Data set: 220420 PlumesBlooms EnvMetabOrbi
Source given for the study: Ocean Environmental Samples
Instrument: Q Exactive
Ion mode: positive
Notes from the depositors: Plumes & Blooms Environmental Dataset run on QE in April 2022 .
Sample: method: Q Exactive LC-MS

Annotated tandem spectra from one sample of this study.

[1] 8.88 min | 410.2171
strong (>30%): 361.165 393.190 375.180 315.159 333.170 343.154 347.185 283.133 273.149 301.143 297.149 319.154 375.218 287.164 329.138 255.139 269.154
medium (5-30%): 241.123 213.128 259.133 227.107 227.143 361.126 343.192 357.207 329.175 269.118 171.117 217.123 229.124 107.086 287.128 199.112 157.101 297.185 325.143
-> Likely formula C21H28O7 ([M+NH4]+, ion C21H32NO7+). (p = 0.95).
Fragment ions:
  107.086: C8H11+
  157.101: C12H13+
  171.117: C13H15+
  199.112: C14H15O+
  213.128: C15H17O+
  217.123: C14H17O2+
  227.143: C16H19O+
  259.133: C16H19O3+
  269.154: C18H21O2+
  273.149: C17H21O3+
  283.133: C18H19O3+
  287.164: C18H23O3+
  297.149: C19H21O3+
  297.185: C20H25O2+
  301.143: C18H21O4+
  315.159: C19H23O4+ loss of C2H9NO3
  319.154: C18H23O5+ loss of C3H9NO2
  325.143: C20H21O4+ loss of CH11NO3
  329.138: C19H21O5+ loss of C2H11NO2
  329.175: C20H25O4+ loss of CH7NO3
  333.170: C19H25O5+ loss of C2H7NO2
  343.154: C20H23O5+ loss of CH9NO2
  347.185: C20H27O5+ loss of CH5NO2
  361.165: C20H25O6+ loss of CH7NO
  375.180: C21H27O6+ loss of H2O + NH3
  393.190: C21H29O7+ loss of NH3

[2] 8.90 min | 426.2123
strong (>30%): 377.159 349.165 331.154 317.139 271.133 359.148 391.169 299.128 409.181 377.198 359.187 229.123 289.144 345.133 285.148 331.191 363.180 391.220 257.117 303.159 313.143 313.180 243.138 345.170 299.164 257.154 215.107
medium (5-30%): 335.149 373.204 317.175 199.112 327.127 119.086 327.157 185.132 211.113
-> Likely formula C21H28O8 ([M+NH4]+, ion C21H32NO8+). (p = 0.97).
Fragment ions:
  119.086: C9H11+
  185.132: C14H17+
  199.112: C14H15O+
  215.107: C14H15O2+
  229.123: C15H17O2+
  243.138: C16H19O2+
  257.154: C17H21O2+
  285.148: C18H21O3+
  289.144: C17H21O4+
  299.128: C18H19O4+
  299.164: C19H23O3+
  303.159: C18H23O4+
  313.143: C19H21O4+
  313.180: C20H25O3+
  317.139: C18H21O5+
  317.175: C19H25O4+
  331.154: C19H23O5+ loss of C2H9NO3
  331.191: C20H27O4+ loss of CH5NO4
  335.149: C18H23O6+ loss of C3H9NO2
  345.133: C19H21O6+ loss of C2H11NO2
  345.170: C20H25O5+ loss of CH7NO3
  349.165: C19H25O6+ loss of C2H7NO2
  359.148: C20H23O6+ loss of CH9NO2
  363.180: C20H27O6+ loss of CH5NO2
  377.159: C20H25O7+ loss of CH7NO

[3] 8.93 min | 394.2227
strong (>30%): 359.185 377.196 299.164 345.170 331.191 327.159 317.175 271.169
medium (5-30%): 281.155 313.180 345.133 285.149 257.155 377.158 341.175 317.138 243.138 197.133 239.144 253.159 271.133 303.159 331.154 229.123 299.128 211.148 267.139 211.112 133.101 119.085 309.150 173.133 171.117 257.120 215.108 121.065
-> Likely formula C21H28O6 ([M+NH4]+, ion C21H32NO6+). (p = 0.98).
Fragment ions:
  119.085: C9H11+
  121.065: C8H9O+
  133.101: C10H13+
  171.117: C13H15+
  173.133: C13H17+
  197.133: C15H17+
  211.112: C15H15O+
  211.148: C16H19+
  215.108: C14H15O2+
  229.123: C15H17O2+
  243.138: C16H19O2+
  253.159: C18H21O+
  257.155: C17H21O2+
  271.169: C18H23O2+
  281.155: C19H21O2+
  285.149: C18H21O3+
  299.128: C18H19O4+ loss of C3H13NO2
  299.164: C19H23O3+ loss of C2H9NO3
  303.159: C18H23O4+ loss of C3H9NO2
  313.180: C20H25O3+ loss of CH7NO3
  317.138: C18H21O5+ loss of C3H11NO
  317.175: C19H25O4+ loss of C2H7NO2
  327.159: C20H23O4+ loss of CH9NO2
  331.154: C19H23O5+ loss of C2H9NO
  331.191: C20H27O4+ loss of CH5NO2
  341.175: C21H25O4+ loss of 2 H2O + NH3
  345.170: C20H25O5+ loss of CH7NO
  359.185: C21H27O5+ loss of H2O + NH3
  377.196: C21H29O6+ loss of NH3

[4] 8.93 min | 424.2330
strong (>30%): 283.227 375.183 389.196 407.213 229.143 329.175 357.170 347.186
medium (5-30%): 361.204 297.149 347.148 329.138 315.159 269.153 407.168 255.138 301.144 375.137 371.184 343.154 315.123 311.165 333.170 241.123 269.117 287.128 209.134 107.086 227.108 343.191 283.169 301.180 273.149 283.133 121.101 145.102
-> Likely formula C22H30O7 ([M+NH4]+, ion C22H34NO7+). (p = 0.97).
Fragment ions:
  107.086: C8H11+
  121.101: C9H13+
  145.102: C11H13+
  209.134: C16H17+
  229.143: C12H21O4+
  273.149: C17H21O3+
  283.169: C19H23O2+
  283.227: C17H31O3+
  297.149: C19H21O3+
  301.180: C19H25O3+
  311.165: C20H23O3+
  315.159: C19H23O4+
  329.138: C19H21O5+ loss of C3H13NO2
  329.175: C20H25O4+ loss of C2H9NO3
  333.170: C19H25O5+ loss of C3H9NO2
  343.154: C20H23O5+ loss of C2H11NO2
  343.191: C21H27O4+ loss of CH7NO3
  347.148: C19H23O6+ loss of C3H11NO
  347.186: C20H27O5+ loss of C2H7NO2
  357.170: C21H25O5+ loss of CH9NO2
  389.196: C22H29O6+ loss of H2O + NH3

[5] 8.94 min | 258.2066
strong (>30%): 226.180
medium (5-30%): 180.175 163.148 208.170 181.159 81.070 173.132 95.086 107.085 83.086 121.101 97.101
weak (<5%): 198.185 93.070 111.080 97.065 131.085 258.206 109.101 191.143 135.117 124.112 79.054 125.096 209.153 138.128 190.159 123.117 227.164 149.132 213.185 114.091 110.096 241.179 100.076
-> The ion is C14H28NO3+. Likely class: Fatty Acyls. (p = 1.00).
Fragment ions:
  81.070: C6H9+
  83.086: C6H11+
  93.070: C7H9+
  95.086: C7H11+
  97.101: C7H13+
  107.085: C8H11+
  121.101: C9H13+
  163.148: C12H19+ loss of C2H9NO3
  173.132: C13H17+ loss of CH11NO3
  180.175: C12H22N+ loss of C2H6O3
  181.159: C12H21O+ loss of C2H7NO2
  198.185: C12H24NO+ loss of C2H4O2
  208.170: C13H22NO+ loss of CH6O2
  226.180: C13H24NO2+ loss of CH4O
  258.206: precursor
